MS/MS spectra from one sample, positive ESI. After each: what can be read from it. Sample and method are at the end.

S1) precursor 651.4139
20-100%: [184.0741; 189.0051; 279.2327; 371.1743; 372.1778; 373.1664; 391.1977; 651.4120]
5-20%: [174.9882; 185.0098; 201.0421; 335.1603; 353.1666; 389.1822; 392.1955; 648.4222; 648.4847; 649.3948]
Unknown. tR 693 s.

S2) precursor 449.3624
20-100%: [81.0705 [C6H9+]; 95.0863 [C7H11+]; 279.2320 [C18H31O2+]; 305.2536; 389.3443; 401.3467; 403.3570 [C27H47O2+ (CH2O2 lost)]; 413.3412 [C28H45O2+ (2 H2O lost)]; 414.3450; 415.3548; 431.3532 [C28H47O3+ (H2O lost)]; 432.3578; 447.3459; 449.3656 [precursor]]
5-20%: [135.1174 [C10H15+]; 145.0995; 319.2659; 404.3611]
The ion is C28H49O4+. tR 648 s.
Structure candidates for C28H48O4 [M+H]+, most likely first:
Typhasterol, CC(C)C(C)C(O)C(O)C(C)C1CCC2C3CC(=O)C4CC(O)CCC4(C)C3CCC12C 25%
C=C(CCC(C)C1CCC2C3CC(O)C4(O)CC(O)CCC4(CO)C3CCC12C)C(C)C 9%
ergost-7-ene-3beta, 5alpha, 6beta, 9alpha-tetrol, CC(C)C(C)CCC(C)C1CCC2C3=CC(O)C4(O)CC(O)CCC4(C)C3(O)CCC21C 7%
other 59%

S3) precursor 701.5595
20-100%: [184.0737 [C5H15NO4P+]; 701.5624 [precursor]]
5-20%: [124.9990; 185.0768]
Fragments are those of a sphingomyelin. Mass fits SM 34:2;O2, C39H77N2O6P, as [M+H]+. tR 735 s.

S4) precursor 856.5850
20-100%: [184.0733 [C5H15NO4P+]]
5-20%: [124.9998 [C2H6O4P+]; 185.0766; 834.6028; 835.6000; 856.5859 [precursor]]
Lipid: PC 42:9 (C50H82NO8P, [M+H]+). tR 800 s.

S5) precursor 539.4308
20-100%: [223.1691 [C14H23O2+]; 391.3585 [C26H47O2+]; 392.3629; 467.3875 [C32H51O2+ (H8O4 lost)]; 503.4105 [C32H55O4+ (2 H2O lost)]; 504.4095; 521.4214 [C32H57O5+ (H2O lost)]; 522.4274 [C32H58O5+•]; 537.4138]
5-20%: [97.1008 [C7H13+]; 205.1604; 245.2273 [C18H29+]; 405.3769; 457.4025; 485.3962; 501.3916; 519.4103; 536.4037]
Ion formula probably C32H59O6+. tR 621 s.

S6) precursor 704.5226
20-100%: [184.0739 [C5H15NO4P+]]
5-20%: [125.0005 [C2H6O4P+]; 185.0758; 701.5603; 702.5594; 704.5214 [precursor]]
Level 3: PC 30:1 | C38H74NO8P | [M+H]+. Sum composition; the individual chains are not resolved. tR 786 s.

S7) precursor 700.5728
20-100%: [184.0739; 264.2690 [C18H34N+]; 520.5121; 682.5616 [C40H76NO7+ (H2O lost)]]
5-20%: [124.9995; 252.2679 [C17H34N+]; 265.2728; 282.2790 [C18H36NO+]; 283.2828; 502.5051; 521.5112; 683.5659; 684.5659; 697.4138; 698.4141]
0-5%: [185.0798]
Head-group and chain ions give hexosylceramide: HexCer 18:1;O2/16:0, C40H77NO8, [M+H]+. tR 757 s.

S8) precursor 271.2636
20-100%: [271.2641 [precursor]]
5-20%: [83.0855 [C6H11+]; 85.0993; 103.0751 [C5H11O2+]; 117.0912 [C6H13O2+]]
0-5%: [81.0697 [C6H9+]; 97.1008 [C7H13+]; 109.0985; 111.0797 [C7H11O+]; 111.1206; 115.0768; 121.0990; 125.0976; 131.1081; 135.1150; 139.1119 [C9H15O+]; 143.1063 [C8H15O2+]; 149.1324 [C11H17+]]
Likely formula C17H34O2 ([M+H]+, ion C17H35O2+). Class: Fatty Acyls. tR 715 s.
Structure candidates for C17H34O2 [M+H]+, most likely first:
Methyl hexadecanoate, CCCCCCCCCCCCCCCC(=O)OC 18%
other 82%

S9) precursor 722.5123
20-100%: [184.0726 [C5H15NO4P+]; 359.2599; 360.2652; 364.2641 [C25H34NO+]; 581.4907; 722.5197 [precursor]]
5-20%: [81.0698 [C6H9+]; 95.0852 [C7H11+]; 131.0847 [C10H11+]; 266.2782; 279.2700; 361.2674; 365.2714; 482.2624; 582.5021 [C35H69NO3P+]; 719.5101; 719.5685; 720.5870]
The ion is C41H73NO7P+. tR 772 s.

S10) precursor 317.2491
20-100%: [317.2482 [precursor]]
5-20%: [81.0705 [C6H9+]; 91.0544 [C7H7+]; 95.0855 [C7H11+]; 105.0693 [C8H9+]; 109.1011 [C8H13+]; 121.1018 [C9H13+]; 123.1162 [C9H15+]; 131.0837; 133.1008 [C10H13+]; 135.1166 [C10H15+]; 147.1173 [C11H15+]; 161.1322 [C12H17+]; 171.1170 [C13H15+]; 175.1485 [C13H19+]; 201.1249; 243.2114 [C18H27+ (C3H6O2 lost)]; 285.2224 [C20H29O+ (CH4O lost)]]
The ion is C21H33O2+. tR 648 s.

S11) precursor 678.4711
20-100%: [184.0728 [C5H15NO4P+]; 678.4712 [precursor]]
5-20%: [86.0976; 124.9996 [C2H6O4P+]; 185.0768]
The ion is C35H69NO9P+. Class: Glycerophospholipids. tR 609 s.

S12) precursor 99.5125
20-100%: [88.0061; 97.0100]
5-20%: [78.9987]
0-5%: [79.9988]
No confident match or formula. tR 723 s.

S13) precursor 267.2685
20-100%: [81.0700 [C6H9+]; 83.0854 [C6H11+]; 85.1020 [C6H13+]; 95.0858 [C7H11+]; 97.0700; 97.1016 [C7H13+]; 111.1185; 123.1187]
5-20%: [96.8541; 109.1013 [C8H13+]; 124.1258; 139.0728; 141.1667; 151.1186; 165.1670; 184.8891; 208.2183; 237.2213 [C16H29O+ (C2H6 lost)]]
The ion is C18H35O+. tR 684 s.

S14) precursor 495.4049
20-100%: [441.3720 [C30H49O2+ (3 H2O lost)]; 459.3847 [C30H51O3+ (2 H2O lost)]; 460.3890; 477.3941 [C30H53O4+ (H2O lost)]; 478.3987]
5-20%: [85.0283 [C4H5O2+]; 95.0869; 97.0996; 109.1021 [C8H13+]; 111.1157; 161.1315; 183.1389 [C11H19O2+]; 184.0733 [C9H12O4+•]; 317.2473; 335.2560; 393.3754; 431.3911; 442.3800 [C30H50O2+•]]
The ion is C30H55O5+. tR 655 s.

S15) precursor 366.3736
20-100%: [284.2959 [C18H38NO+ (C6H10 lost)]; 366.3745 [precursor]]
5-20%: [131.0023; 149.1166; 159.1136; 184.0771; 285.3014; 299.2705; 307.2306; 319.3289; 364.1751]
0-5%: [175.1496; 186.1881; 217.0723; 223.0436; 248.8839; 262.2476; 330.7299]
The ion is C24H48NO+. tR 740 s.

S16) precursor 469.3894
20-100%: [85.0282 [C4H5O2+]; 291.2328; 367.3584 [C24H47O2+]; 415.3586 [C28H47O2+ (3 H2O lost)]; 416.3610; 433.3689 [C28H49O3+ (2 H2O lost)]; 434.3724]
5-20%: [83.0851 [C6H11+]; 103.0393 [C4H7O3+]; 121.1005 [C9H13+]; 169.1239; 263.2389; 292.2358; 309.2434 [C19H33O3+]; 349.3463 [C24H45O+]; 397.3478 [C28H45O+ (H8O4 lost)]; 451.3798 [C28H51O4+ (H2O lost)]; 469.3921 [precursor]]
Ion formula probably C28H53O5+. tR 636 s.

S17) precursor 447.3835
20-100%: [97.0997; 135.0798 [C9H11O+]; 163.0753 [C10H11O2+]; 165.0915 [C10H13O2+]; 181.0858 [C10H13O3+]; 225.0411; 359.0326; 429.3715 [C29H49O2+ (H2O lost)]; 447.3839 [precursor]]
5-20%: [95.0853 [C7H11+]; 139.0756 [C8H11O2+]; 163.1167; 166.0953; 203.1102; 223.0626; 224.0695; 307.3011 [C21H39O+]; 430.3808 [C29H50O2+•]]
The ion is C29H51O3+. Class: Prenol lipids. tR 800 s.
Structure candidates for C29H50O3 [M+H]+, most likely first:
Tocopherylquinone, CC1=C(C)C(=O)C(CCC(C)(O)CCCC(C)CCCC(C)CCCC(C)C)=C(C)C1=O 47%
Cc1c(O)c(C)c2c(c1CO)OC(C)(CCCC(C)CCCC(C)CCCC(C)C)CC2 9%
Cc1c(C)c2c(c(C)c1O)CCC(C)(CCCC(C)CCCC(C)CCC(O)C(C)C)O2 5%
13-hydroxy-alpha-tocopherol, Cc1c(C)c2c(c(C)c1O)CCC(C)(CCCC(C)CCCC(C)CCCC(C)CO)O2 4%
other 35%

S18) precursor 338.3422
20-100%: [321.3165 [C22H41O+ (NH3 lost)]; 338.3426 [precursor]]
5-20%: [83.0851 [C6H11+]; 95.0847 [C7H11+]; 97.1009 [C7H13+]; 100.0756 [C5H10NO+]; 111.1172 [C8H15+]; 114.0920 [C6H12NO+]; 135.1167 [C10H15+]; 184.0734; 303.3080]
0-5%: [81.0710; 109.1017 [C8H13+]; 121.1008 [C9H13+]; 125.0963 [C8H13O+]; 128.1066 [C7H14NO+]; 156.1384 [C9H18NO+]; 322.3170]
Likely formula C22H43NO ([M+H]+, ion C22H44NO+). tR 700 s.

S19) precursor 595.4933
20-100%: [81.0696 [C6H9+]; 97.1012 [C7H13+]; 121.1013 [C9H13+]; 123.1180; 139.1130; 169.1237; 203.1307; 279.2328 [C18H31O2+]; 375.3645; 391.3561 [C26H47O2+]; 403.3578 [C27H47O2+]; 435.3483 [C27H47O4+]; 557.4557; 559.4739 [C36H63O4+ (2 H2O lost)]; 575.4697; 577.4826 [C36H65O5+ (H2O lost)]; 578.4861; 592.4672]
Ion formula probably C36H67O6+. tR 676 s.

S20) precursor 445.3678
20-100%: [83.0857 [C6H11+]; 97.1001; 139.0758 [C8H11O2+]; 193.0861 [C11H13O3+]; 289.2899 [C21H37+]; 307.3008 [C21H39O+]; 445.3687 [precursor]]
5-20%: [81.0711; 95.0850 [C7H11+]; 109.1024; 111.1166 [C8H15+]; 123.1169 [C9H15+]; 149.1323 [C11H17+]; 163.1500; 165.0558; 165.0913 [C10H13O2+]; 417.3752; 427.3590 [C29H47O2+ (H2O lost)]]
The ion is C29H49O3+. tR 782 s.

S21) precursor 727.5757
20-100%: [184.0736 [C5H15NO4P+]; 685.4360]
5-20%: [686.4422; 727.5748 [precursor]]
0-5%: [124.9996 [C2H6O4P+]; 664.4614]
Lipid: SM 36:3;O2 (C41H79N2O6P, [M+H]+). Only the total of carbons and double bonds is known. tR 722 s.

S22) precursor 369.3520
20-100%: [147.1175 [C11H15+]; 161.1332 [C12H17+]; 369.3523 [precursor]]
5-20%: [81.0703 [C6H9+]; 95.0851 [C7H11+]; 109.1004 [C8H13+]; 121.1022 [C9H13+]; 133.1010 [C10H13+]; 135.1175 [C10H15+]; 149.1325 [C11H17+]; 175.1475 [C13H19+]; 189.1638 [C14H21+]; 215.1794 [C16H23+]; 229.1967; 233.2256; 243.2138; 287.2726 [C21H35+ (C6H10 lost)]]
0-5%: [97.1020 [C7H13+]]
The ion is C27H45+. Class: Steroids and steroid derivatives. tR 799 s.

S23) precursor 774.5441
20-100%: [184.0735 [C5H15NO4P+]; 385.2744 [C25H37O3+]; 693.9905]
5-20%: [95.0866 [C7H11+]; 121.1028; 125.0000 [C2H6O4P+]; 161.1302; 386.2784; 390.2813; 633.5221; 770.5112; 770.6138; 771.5094; 771.6143; 774.5443 [precursor]]
0-5%: [107.0878; 243.9424; 736.0466]
The ion is C45H77NO7P+. Class: Glycerophospholipids. tR 815 s.

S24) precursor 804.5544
20-100%: [184.0737 [C5H15NO4P+]]
5-20%: [124.9998 [C2H6O4P+]; 185.0767; 784.5888; 804.5551 [precursor]]
0-5%: [785.5884]
Lipid: PC 38:7 (C46H78NO8P, [M+H]+). tR 755 s.

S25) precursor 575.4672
20-100%: [95.0863 [C7H11+]; 125.0969 [C8H13O+]; 277.2174 [C18H29O2+]; 279.2320 [C18H31O2+]; 389.3414 [C26H45O2+]; 403.3612; 461.3624 [C29H49O4+]; 475.3792 [C30H51O4+]; 557.4573 [C36H61O4+ (H2O lost)]; 558.4659 [C36H62O4+•]; 559.4716; 575.4662 [precursor]]
5-20%: [81.0701 [C6H9+]; 83.0861 [C6H11+]; 97.1006 [C7H13+]; 121.1006 [C9H13+]; 161.1318 [C12H17+]; 265.2179]
Ion formula probably C36H63O5+. tR 697 s.

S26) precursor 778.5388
20-100%: [184.0735 [C5H15NO4P+]; 778.5396 [precursor]]
5-20%: [124.9996 [C2H6O4P+]; 185.0773]
0-5%: [764.5561]
PC 36:6, C44H76NO8P, [M+H]+; phosphatidylcholine by its class-specific fragments. Sum composition; the individual chains are not resolved. tR 731 s.

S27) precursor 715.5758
20-100%: [184.0741 [C5H15NO4P+]]
5-20%: [124.9998 [C2H6O4P+]; 185.0784; 715.5734 [precursor]]
[M+H]+ of SM 35:2;O2, C40H79N2O6P (rule-based lipid annotation). Sum composition; the individual chains are not resolved. tR 754 s.

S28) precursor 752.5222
20-100%: [184.0739 [C5H15NO4P+]]
5-20%: [124.9999 [C2H6O4P+]; 752.5250 [precursor]]
0-5%: [491.1252]
Lipid: PC 34:5 (C42H74NO8P, [M+H]+). tR 723 s.

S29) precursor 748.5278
20-100%: [184.0742 [C5H15NO4P+]; 361.2747 [C23H37O3+]]
5-20%: [125.0007 [C2H6O4P+]; 362.2764; 388.2631 [C27H34NO+]; 607.5078; 748.5316 [precursor]]
0-5%: [389.2673; 608.5169 [C37H71NO3P+]]
Ion formula probably C43H75NO7P+. Class: Glycerophospholipids. tR 775 s.

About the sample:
Source: Homo sapiens
MS platform: maXis 4G
Preparation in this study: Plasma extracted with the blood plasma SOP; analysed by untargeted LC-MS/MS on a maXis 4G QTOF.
This injection: material: blood plasma; clinical group: healthy
Dataset: Nobel twin study blood plasma
Tags: blood, serum, twins, NAFLD, Cirrhosis
Repository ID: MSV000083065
